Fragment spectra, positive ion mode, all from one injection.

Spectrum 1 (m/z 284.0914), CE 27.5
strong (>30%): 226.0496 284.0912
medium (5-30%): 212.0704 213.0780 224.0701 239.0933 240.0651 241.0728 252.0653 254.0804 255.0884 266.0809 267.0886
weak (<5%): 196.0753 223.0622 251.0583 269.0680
Ion C16H14NO4+, likely [M+H]+ of C16H13NO4; structure open.
Peaks: 196.0753 = C13H10NO+ (C3H4O3 lost); 212.0704 = C13H10NO2+ (C3H4O2 lost); 213.0780 = C13H11NO2+•; 224.0701 = C14H10NO2+ (C2H4O2 lost); 226.0496 = C13H8NO3+ (C3H6O lost); 239.0933 = C15H13NO2+•; 240.0651 = C14H10NO3+ (C2H4O lost); 241.0728 = C14H11NO3+•; 252.0653 = C15H10NO3+ (CH4O lost); 254.0804 = C15H12NO3+ (CH2O lost); 255.0884 = C15H13NO3+•; 266.0809 = C16H12NO3+ (H2O lost); 267.0886 = C16H13NO3+•; 284.0912 = C16H14NO4+ precursor

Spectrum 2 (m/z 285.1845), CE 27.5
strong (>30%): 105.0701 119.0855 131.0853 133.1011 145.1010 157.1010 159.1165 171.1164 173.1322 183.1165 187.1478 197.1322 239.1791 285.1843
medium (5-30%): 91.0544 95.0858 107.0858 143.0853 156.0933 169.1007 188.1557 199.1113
Ion formula C19H25O2+; adduct and structure open.
Peaks: 91.0544 = C7H7+; 95.0858 = C7H11+; 105.0701 = C8H9+; 107.0858 = C8H11+; 119.0855 = C9H11+; 131.0853 = C10H11+; 133.1011 = C10H13+; 143.0853 = C11H11+; 145.1010 = C11H13+; 156.0933 = C12H12+•; 157.1010 = C12H13+; 159.1165 = C12H15+; 169.1007 = C13H13+; 171.1164 = C13H15+; 173.1322 = C13H17+; 183.1165 = C14H15+; 187.1478 = C14H19+ (C5H6O2 lost); 188.1557 = C14H20+•; 197.1322 = C15H17+ (C4H8O2 lost); 199.1113 = C14H15O+ (C5H10O lost); 239.1791 = C18H23+ (CH2O2 lost); 285.1843 = C19H25O2+ precursor

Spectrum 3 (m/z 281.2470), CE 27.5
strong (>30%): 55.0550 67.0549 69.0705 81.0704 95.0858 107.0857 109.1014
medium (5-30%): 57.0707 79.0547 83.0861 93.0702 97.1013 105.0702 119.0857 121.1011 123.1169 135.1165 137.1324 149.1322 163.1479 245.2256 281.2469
Ion formula C18H33O2+; adduct and structure open.
Peaks: 55.0550 = C4H7+; 57.0707 = C4H9+; 67.0549 = C5H7+; 69.0705 = C5H9+; 79.0547 = C6H7+; 81.0704 = C6H9+; 83.0861 = C6H11+; 93.0702 = C7H9+; 95.0858 = C7H11+; 97.1013 = C7H13+; 105.0702 = C8H9+; 107.0857 = C8H11+; 109.1014 = C8H13+; 119.0857 = C9H11+; 121.1011 = C9H13+; 123.1169 = C9H15+; 135.1165 = C10H15+; 137.1324 = C10H17+; 149.1322 = C11H17+; 163.1479 = C12H19+; 245.2256 = C18H29+ (2 H2O lost); 281.2469 = C18H33O2+ precursor

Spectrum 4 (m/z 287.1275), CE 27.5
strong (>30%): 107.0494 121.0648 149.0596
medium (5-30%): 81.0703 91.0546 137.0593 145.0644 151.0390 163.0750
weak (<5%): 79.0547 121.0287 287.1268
Ion formula C17H19O4+; adduct and structure open.
Peaks: 79.0547 = C6H7+; 81.0703 = C6H9+; 91.0546 = C7H7+; 107.0494 = C7H7O+; 121.0287 = C7H5O2+; 121.0648 = C8H9O+; 137.0593 = C8H9O2+; 145.0644 = C10H9O+; 149.0596 = C9H9O2+; 151.0390 = C8H7O3+; 163.0750 = C10H11O2+; 287.1268 = C17H19O4+ precursor

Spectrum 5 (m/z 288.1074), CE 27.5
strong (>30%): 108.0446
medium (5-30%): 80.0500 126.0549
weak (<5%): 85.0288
Ion formula C12H18NO7+; adduct and structure open.
Peaks: 80.0500 = C5H6N+; 85.0288 = C4H5O2+; 108.0446 = C6H6NO+; 126.0549 = C6H8NO2+

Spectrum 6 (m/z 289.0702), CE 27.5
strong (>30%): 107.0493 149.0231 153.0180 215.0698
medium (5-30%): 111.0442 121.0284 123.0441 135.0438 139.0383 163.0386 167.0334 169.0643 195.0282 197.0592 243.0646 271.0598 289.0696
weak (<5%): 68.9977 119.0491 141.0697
Level 2: Dihydrokaempferol | C15H12O6 | [M+H]+ | c1cc(C2Oc3cc(O)cc(O)c3C(=O)C2O)ccc1O.
Peaks: 68.9977 = C3HO2+; 107.0493 = C7H7O+; 111.0442 = C6H7O2+; 119.0491 = C8H7O+; 121.0284 = C7H5O2+; 123.0441 = C7H7O2+; 135.0438 = C8H7O2+; 139.0383 = C7H7O3+; 141.0697 = C11H9+; 149.0231 = C8H5O3+; 153.0180 = C7H5O4+; 163.0386 = C9H7O3+; 167.0334 = C8H7O4+; 169.0643 = C12H9O+; 195.0282 = C9H7O5+ from *C1Oc2cc(O)cc(O)c2C(=O)C1O; 197.0592 = C13H9O2+ (C2H4O4 lost); 215.0698 = C13H11O3+ (C2H2O3 lost); 243.0646 = C14H11O4+ (CH2O2 lost); 271.0598 = C15H11O5+ (H2O lost); 289.0696 = C15H13O6+ precursor

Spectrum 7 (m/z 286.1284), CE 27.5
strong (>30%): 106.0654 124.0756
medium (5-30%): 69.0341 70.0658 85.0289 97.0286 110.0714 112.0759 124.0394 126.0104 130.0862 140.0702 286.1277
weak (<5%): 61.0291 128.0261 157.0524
Ion C13H20NO6+, likely [M+H]+ of C13H19NO6; structure open.
Peaks: 61.0291 = C2H5O2+; 69.0341 = C4H5O+; 70.0658 = C4H8N+; 85.0289 = C4H5O2+; 97.0286 = C5H5O2+; 106.0654 = C7H8N+; 112.0759 = C6H10NO+; 124.0394 = C6H6NO2+; 124.0756 = C7H10NO+; 130.0862 = C6H12NO2+; 140.0702 = C7H10NO2+; 286.1277 = C13H20NO6+ precursor

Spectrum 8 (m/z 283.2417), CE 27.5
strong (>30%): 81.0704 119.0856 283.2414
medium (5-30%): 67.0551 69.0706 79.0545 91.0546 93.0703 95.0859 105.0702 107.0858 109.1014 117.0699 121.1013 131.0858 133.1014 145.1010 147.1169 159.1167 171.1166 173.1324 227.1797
Ion formula C21H31+; adduct and structure open.
Possible structures for C21H34O2 [M+H-2H2O]+ (probability): 0.15 C=CC1CCC2C3C(O)CC4CC(O)CCC4(C)C3CCC12C; 0.09 C=CC1CCC2C3CCC4CC(O)CCC4(C)C3CC(O)C12C; 0.76 other
Peaks: 67.0551 = C5H7+; 69.0706 = C5H9+; 79.0545 = C6H7+; 81.0704 = C6H9+; 91.0546 = C7H7+; 93.0703 = C7H9+; 95.0859 = C7H11+; 105.0702 = C8H9+; 107.0858 = C8H11+; 109.1014 = C8H13+; 117.0699 = C9H9+; 119.0856 = C9H11+; 121.1013 = C9H13+; 131.0858 = C10H11+; 133.1014 = C10H13+; 145.1010 = C11H13+; 147.1169 = C11H15+; 159.1167 = C12H15+; 171.1166 = C13H15+; 173.1324 = C13H17+; 227.1797 = C17H23+ (C4H8 lost); 283.2414 = C21H31+ precursor

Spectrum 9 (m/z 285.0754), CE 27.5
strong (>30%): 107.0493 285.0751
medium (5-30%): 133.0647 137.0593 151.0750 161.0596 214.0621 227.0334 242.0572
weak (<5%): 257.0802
Ion formula C16H13O5+; adduct and structure open.
Peaks: 107.0493 = C7H7O+; 133.0647 = C9H9O+; 137.0593 = C8H9O2+; 161.0596 = C10H9O2+; 227.0334 = C13H7O4+ (C3H6O lost); 257.0802 = C15H13O4+ (CO lost); 285.0751 = C16H13O5+ precursor

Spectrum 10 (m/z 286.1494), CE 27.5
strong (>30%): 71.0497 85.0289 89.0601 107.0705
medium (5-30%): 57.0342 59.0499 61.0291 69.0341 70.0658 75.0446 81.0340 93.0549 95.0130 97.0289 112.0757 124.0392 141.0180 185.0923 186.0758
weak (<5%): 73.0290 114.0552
Ion C10H24NO8+, likely [M+NH4]+ of C10H20O8; structure open.
Possible structures for C10H20O8 [M+NH4]+ (probability): 0.30 OCCC(CO)OC1OC(CO)C(O)C(O)C1O; 0.70 other
Peaks: 57.0342 = C3H5O+; 59.0499 = C3H7O+; 61.0291 = C2H5O2+; 69.0341 = C4H5O+; 71.0497 = C4H7O+; 73.0290 = C3H5O2+; 75.0446 = C3H7O2+; 81.0340 = C5H5O+; 85.0289 = C4H5O2+; 89.0601 = C4H9O2+; 93.0549 = C3H9O3+; 95.0130 = C5H3O2+; 97.0289 = C5H5O2+; 107.0705 = C4H11O3+; 141.0180 = C6H5O4+; 186.0758 = C8H12NO4+

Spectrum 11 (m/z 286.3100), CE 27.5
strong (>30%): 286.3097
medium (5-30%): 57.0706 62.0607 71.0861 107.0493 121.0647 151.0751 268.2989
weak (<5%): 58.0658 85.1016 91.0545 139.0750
Ion C18H40NO+, likely [M+H]+ of C18H39NO; structure open.
Peaks: 57.0706 = C4H9+; 58.0658 = C3H8N+; 62.0607 = C2H8NO+; 71.0861 = C5H11+; 85.1016 = C6H13+; 268.2989 = C18H38N+ (H2O lost); 286.3097 = C18H40NO+ precursor

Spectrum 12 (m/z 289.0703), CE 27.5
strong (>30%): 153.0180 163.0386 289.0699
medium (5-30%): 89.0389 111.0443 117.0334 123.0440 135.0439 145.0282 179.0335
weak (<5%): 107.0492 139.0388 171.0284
[M+H]+, C15H12O6, C1(c2ccc(O)c(O)c2)CC(=O)c2c(O)cc(O)cc2O1, Eriodictyol [level 2] Alternative with the same formula: O=C1c2cc(O)cc(O)c2OCC1c1ccc(O)c(O)c1.
Peaks: 89.0389 = C7H5+; 107.0492 = C7H7O+; 111.0443 = C6H7O2+; 117.0334 = C8H5O+; 123.0440 = C7H7O2+; 135.0439 = C8H7O2+; 139.0388 = C7H7O3+; 145.0282 = C9H5O2+; 153.0180 = C7H5O4+; 163.0386 = C9H7O3+; 179.0335 = C9H7O4+; 289.0699 = C15H13O6+ precursor

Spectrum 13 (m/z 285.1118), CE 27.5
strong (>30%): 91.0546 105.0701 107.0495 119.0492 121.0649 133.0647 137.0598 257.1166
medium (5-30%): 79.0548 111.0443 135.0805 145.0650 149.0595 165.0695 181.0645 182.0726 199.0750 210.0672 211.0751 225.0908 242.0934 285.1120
Ion C17H17O4+, likely [M+H]+ of C17H16O4; structure open.
Possible structures for C17H16O4 [M+H]+ (probability): 0.28 [4-[2-(3,5-dimethoxyphenyl)ethenyl]phenyl] formate, COc1cc(C=Cc2ccc(OC=O)cc2)cc(OC)c1; 0.04 COc1ccc(C=Cc2cc(O)c(C=O)c(OC)c2)cc1; 0.68 other
Peaks: 79.0548 = C6H7+; 91.0546 = C7H7+; 105.0701 = C8H9+; 107.0495 = C7H7O+; 111.0443 = C6H7O2+; 119.0492 = C8H7O+; 121.0649 = C8H9O+; 133.0647 = C9H9O+; 135.0805 = C9H11O+; 137.0598 = C8H9O2+; 145.0650 = C10H9O+; 149.0595 = C9H9O2+; 165.0695 = C13H9+; 181.0645 = C13H9O+; 182.0726 = C13H10O+•; 199.0750 = C13H11O2+ (C4H6O2 lost); 210.0672 = C14H10O2+•; 211.0751 = C14H11O2+ (C3H6O2 lost); 225.0908 = C15H13O2+ (C2H4O2 lost); 242.0934 = C15H14O3+•; 257.1166 = C16H17O3+ (CO lost); 285.1120 = C17H17O4+ precursor

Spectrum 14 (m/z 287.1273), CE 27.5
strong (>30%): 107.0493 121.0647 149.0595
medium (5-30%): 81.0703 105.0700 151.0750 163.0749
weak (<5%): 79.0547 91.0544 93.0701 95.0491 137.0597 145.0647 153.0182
Ion formula C17H19O4+; adduct and structure open.
Peaks: 79.0547 = C6H7+; 81.0703 = C6H9+; 91.0544 = C7H7+; 93.0701 = C7H9+; 95.0491 = C6H7O+; 105.0700 = C8H9+; 107.0493 = C7H7O+; 121.0647 = C8H9O+; 137.0597 = C8H9O2+; 145.0647 = C10H9O+; 149.0595 = C9H9O2+; 151.0750 = C9H11O2+; 153.0182 = C7H5O4+; 163.0749 = C10H11O2+

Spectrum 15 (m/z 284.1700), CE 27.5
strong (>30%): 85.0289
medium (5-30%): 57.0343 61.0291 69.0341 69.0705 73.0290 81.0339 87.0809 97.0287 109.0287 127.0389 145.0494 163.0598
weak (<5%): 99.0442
Ion C11H26NO7+, likely [M+NH4]+ of C11H22O7; structure open.
Peaks: 57.0343 = C3H5O+; 61.0291 = C2H5O2+; 69.0341 = C4H5O+; 69.0705 = C5H9+; 73.0290 = C3H5O2+; 81.0339 = C5H5O+; 85.0289 = C4H5O2+; 87.0809 = C5H11O+; 97.0287 = C5H5O2+; 99.0442 = C5H7O2+; 109.0287 = C6H5O2+; 127.0389 = C6H7O3+; 145.0494 = C6H9O4+

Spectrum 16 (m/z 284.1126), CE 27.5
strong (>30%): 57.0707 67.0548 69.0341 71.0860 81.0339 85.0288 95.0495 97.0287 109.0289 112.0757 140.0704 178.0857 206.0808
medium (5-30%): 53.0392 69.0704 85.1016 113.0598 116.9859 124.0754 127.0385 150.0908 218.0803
Ion formula C13H18NO6+; adduct and structure open.
Peaks: 53.0392 = C4H5+; 57.0707 = C4H9+; 67.0548 = C5H7+; 69.0341 = C4H5O+; 69.0704 = C5H9+; 71.0860 = C5H11+; 81.0339 = C5H5O+; 85.0288 = C4H5O2+; 85.1016 = C6H13+; 95.0495 = C6H7O+; 97.0287 = C5H5O2+; 109.0289 = C6H5O2+; 112.0757 = C6H10NO+; 113.0598 = C6H9O2+; 124.0754 = C7H10NO+; 127.0385 = C6H7O3+; 140.0704 = C7H10NO2+; 150.0908 = C9H12NO+; 178.0857 = C10H12NO2+; 206.0808 = C11H12NO3+ (C2H6O3 lost)

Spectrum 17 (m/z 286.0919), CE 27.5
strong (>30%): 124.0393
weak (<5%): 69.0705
Ion formula C12H16NO7+; adduct and structure open.
Peaks: 69.0705 = C5H9+; 124.0393 = C6H6NO2+

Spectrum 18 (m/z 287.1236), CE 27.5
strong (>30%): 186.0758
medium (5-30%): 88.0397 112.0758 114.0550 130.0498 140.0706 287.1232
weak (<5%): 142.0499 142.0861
Ion formula C12H19N2O6+; adduct and structure open.
Peaks: 88.0397 = C3H6NO2+; 112.0758 = C6H10NO+; 114.0550 = C5H8NO2+; 130.0498 = C5H8NO3+; 140.0706 = C7H10NO2+; 142.0499 = C6H8NO3+; 142.0861 = C7H12NO2+; 186.0758 = C8H12NO4+; 287.1232 = C12H19N2O6+ precursor

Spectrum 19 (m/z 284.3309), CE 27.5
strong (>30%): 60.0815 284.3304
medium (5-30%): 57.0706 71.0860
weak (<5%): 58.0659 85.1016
Ion C19H42N+, likely [M]+ of C19H42N; structure open. Likely class: Organonitrogen compounds.
Possible structures for C19H42N [M]+ (probability): 0.18 cetrimonium, CCCCCCCCCCCCCCCC[N+](C)(C)C; 0.82 other
Peaks: 57.0706 = C4H9+; 58.0659 = C3H8N+; 60.0815 = C3H10N+; 71.0860 = C5H11+; 85.1016 = C6H13+; 284.3304 = C19H42N+ precursor

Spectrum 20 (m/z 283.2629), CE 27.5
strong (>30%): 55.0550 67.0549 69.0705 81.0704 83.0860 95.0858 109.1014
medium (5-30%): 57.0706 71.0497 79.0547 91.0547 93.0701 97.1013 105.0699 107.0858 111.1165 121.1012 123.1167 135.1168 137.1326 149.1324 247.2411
Ion C18H35O2+, likely [M+H]+ of C18H34O2; structure open.
Peaks: 55.0550 = C4H7+; 57.0706 = C4H9+; 67.0549 = C5H7+; 69.0705 = C5H9+; 71.0497 = C4H7O+; 79.0547 = C6H7+; 81.0704 = C6H9+; 83.0860 = C6H11+; 91.0547 = C7H7+; 93.0701 = C7H9+; 95.0858 = C7H11+; 97.1013 = C7H13+; 105.0699 = C8H9+; 107.0858 = C8H11+; 109.1014 = C8H13+; 111.1165 = C8H15+; 121.1012 = C9H13+; 123.1167 = C9H15+; 135.1168 = C10H15+; 137.1326 = C10H17+; 149.1324 = C11H17+; 247.2411 = C18H31+ (2 H2O lost)

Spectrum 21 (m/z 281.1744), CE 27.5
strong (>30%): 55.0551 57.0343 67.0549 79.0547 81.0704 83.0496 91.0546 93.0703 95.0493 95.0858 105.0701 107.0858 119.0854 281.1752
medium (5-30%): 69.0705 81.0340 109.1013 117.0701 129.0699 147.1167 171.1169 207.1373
Ion formula C16H25O4+; adduct and structure open.
Peaks: 55.0551 = C4H7+; 57.0343 = C3H5O+; 67.0549 = C5H7+; 69.0705 = C5H9+; 79.0547 = C6H7+; 81.0340 = C5H5O+; 81.0704 = C6H9+; 83.0496 = C5H7O+; 91.0546 = C7H7+; 93.0703 = C7H9+; 95.0493 = C6H7O+; 95.0858 = C7H11+; 105.0701 = C8H9+; 107.0858 = C8H11+; 109.1013 = C8H13+; 117.0701 = C9H9+; 119.0854 = C9H11+; 129.0699 = C10H9+; 147.1167 = C11H15+; 171.1169 = C13H15+; 207.1373 = C13H19O2+ (C3H6O2 lost); 281.1752 = C16H25O4+ precursor

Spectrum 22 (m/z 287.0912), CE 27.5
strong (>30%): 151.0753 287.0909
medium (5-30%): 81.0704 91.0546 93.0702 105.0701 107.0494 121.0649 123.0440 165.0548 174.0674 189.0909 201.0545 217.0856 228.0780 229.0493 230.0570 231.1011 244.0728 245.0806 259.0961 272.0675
Ion formula C16H15O5+; adduct and structure open.
Peaks: 81.0704 = C6H9+; 91.0546 = C7H7+; 93.0702 = C7H9+; 105.0701 = C8H9+; 107.0494 = C7H7O+; 121.0649 = C8H9O+; 123.0440 = C7H7O2+; 151.0753 = C9H11O2+; 165.0548 = C9H9O3+; 174.0674 = C11H10O2+•; 189.0909 = C12H13O2+ (C4H2O3 lost); 201.0545 = C12H9O3+ (C4H6O2 lost); 217.0856 = C13H13O3+ (C3H2O2 lost); 228.0780 = C14H12O3+•; 229.0493 = C13H9O4+ (C3H6O lost); 230.0570 = C13H10O4+•; 231.1011 = C14H15O3+ (C2O2 lost); 244.0728 = C14H12O4+•; 245.0806 = C14H13O4+ (C2H2O lost); 259.0961 = C15H15O4+ (CO lost); 272.0675 = C15H12O5+•; 287.0909 = C16H15O5+ precursor

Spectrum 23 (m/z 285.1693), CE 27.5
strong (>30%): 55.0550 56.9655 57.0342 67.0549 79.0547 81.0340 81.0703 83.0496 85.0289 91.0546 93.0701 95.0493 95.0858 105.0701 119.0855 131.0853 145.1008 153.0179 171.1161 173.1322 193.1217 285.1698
Ion formula C15H25O5+; adduct and structure open.
Possible structures for C15H24O5 [M+H]+ (probability): 0.11 O=C(CCCCCCCc1ccco1)OCC(O)CO (in silico); 0.10 CCC=CCC1C(=O)CCC1CC(=O)OCC(O)CO; 0.79 other
Peaks: 55.0550 = C4H7+; 57.0342 = C3H5O+; 67.0549 = C5H7+; 79.0547 = C6H7+; 81.0340 = C5H5O+; 81.0703 = C6H9+; 83.0496 = C5H7O+; 85.0289 = C4H5O2+; 91.0546 = C7H7+; 93.0701 = C7H9+; 95.0493 = C6H7O+; 95.0858 = C7H11+; 105.0701 = C8H9+; 119.0855 = C9H11+; 131.0853 = C10H11+; 145.1008 = C11H13+; 153.0179 = C7H5O4+; 171.1161 = C13H15+; 173.1322 = C13H17+; 193.1217 = C12H17O2+ (C3H8O3 lost); 285.1698 = C15H25O5+ precursor

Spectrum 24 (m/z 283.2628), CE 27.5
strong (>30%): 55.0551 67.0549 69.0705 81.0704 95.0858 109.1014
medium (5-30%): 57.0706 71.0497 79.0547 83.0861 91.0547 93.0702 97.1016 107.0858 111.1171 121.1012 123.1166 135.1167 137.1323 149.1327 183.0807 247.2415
Ion C18H35O2+, likely [M+H]+ of C18H34O2; structure open.
Peaks: 55.0551 = C4H7+; 57.0706 = C4H9+; 67.0549 = C5H7+; 69.0705 = C5H9+; 71.0497 = C4H7O+; 79.0547 = C6H7+; 81.0704 = C6H9+; 83.0861 = C6H11+; 91.0547 = C7H7+; 93.0702 = C7H9+; 95.0858 = C7H11+; 97.1016 = C7H13+; 107.0858 = C8H11+; 109.1014 = C8H13+; 111.1171 = C8H15+; 121.1012 = C9H13+; 123.1166 = C9H15+; 135.1167 = C10H15+; 137.1323 = C10H17+; 149.1327 = C11H17+; 247.2415 = C18H31+ (2 H2O lost)

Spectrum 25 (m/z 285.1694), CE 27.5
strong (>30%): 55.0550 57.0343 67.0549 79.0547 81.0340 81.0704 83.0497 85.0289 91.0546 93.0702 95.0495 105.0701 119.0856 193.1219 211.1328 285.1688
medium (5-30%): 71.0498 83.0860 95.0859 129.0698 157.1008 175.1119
Ion C15H25O5+, likely [M+H]+ of C15H24O5; structure open.
Possible structures for C15H24O5 [M+H]+ (probability): 0.11 O=C(CCCCCCCc1ccco1)OCC(O)CO (in silico); 0.10 CCC=CCC1C(=O)CCC1CC(=O)OCC(O)CO; 0.79 other
Peaks: 55.0550 = C4H7+; 57.0343 = C3H5O+; 67.0549 = C5H7+; 71.0498 = C4H7O+; 79.0547 = C6H7+; 81.0340 = C5H5O+; 81.0704 = C6H9+; 83.0497 = C5H7O+; 83.0860 = C6H11+; 85.0289 = C4H5O2+; 91.0546 = C7H7+; 93.0702 = C7H9+; 95.0495 = C6H7O+; 95.0859 = C7H11+; 105.0701 = C8H9+; 119.0856 = C9H11+; 129.0698 = C10H9+; 157.1008 = C12H13+; 175.1119 = C12H15O+; 193.1219 = C12H17O2+ (C3H8O3 lost); 211.1328 = C12H19O3+ (C3H6O2 lost); 285.1688 = C15H25O5+ precursor

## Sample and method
Species named by the depositors: Cercis glabra
Instrument: Q Exactive
Title: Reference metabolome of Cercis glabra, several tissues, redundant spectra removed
